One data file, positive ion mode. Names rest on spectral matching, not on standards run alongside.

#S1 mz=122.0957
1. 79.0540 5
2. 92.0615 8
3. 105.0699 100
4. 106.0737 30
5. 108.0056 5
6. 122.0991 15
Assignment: Composition C8H12N+; not identified further. RT = 1.7 min.
Peak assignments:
79.0540 C6H7+ loss of C2H5N
105.0699 C8H9+ loss of NH3

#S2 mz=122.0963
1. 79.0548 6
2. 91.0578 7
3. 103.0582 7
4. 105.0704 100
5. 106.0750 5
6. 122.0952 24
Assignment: Composition C8H12N+; not identified further. RT = 1.7 min.
Peak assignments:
79.0548 C6H7+ loss of C2H5N
105.0704 C8H9+ loss of NH3
122.0952 C8H12N+ precursor

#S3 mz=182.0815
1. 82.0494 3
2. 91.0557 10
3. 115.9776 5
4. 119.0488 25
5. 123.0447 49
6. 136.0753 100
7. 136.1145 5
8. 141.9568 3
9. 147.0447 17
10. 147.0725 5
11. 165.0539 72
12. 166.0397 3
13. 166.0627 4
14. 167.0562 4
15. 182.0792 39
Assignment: C9H11NO3, seen as [M+H]+. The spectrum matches Tyrosine, NC(Cc1ccc(O)cc1)C(=O)O (MSI level 2). Belongs to Carboxylic acids and derivatives. RT = 0.6 min.
Peak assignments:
119.0488 C8H7O+ loss of CH5NO2
123.0447 C7H7O2+ loss of C2H5NO
136.0753 C8H10NO+ loss of CH2O2
147.0447 C9H7O2+ loss of H2O + NH3
165.0539 C9H9O3+ loss of NH3
182.0792 C9H12NO3+ precursor

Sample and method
Species: Homo sapiens
Instrument: maXis impact HD
Run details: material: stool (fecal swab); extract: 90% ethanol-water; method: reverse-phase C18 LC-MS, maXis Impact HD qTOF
Project: American Gut Phase 1 - Metabolomics
Keywords: human, stool, fecal, metabolome
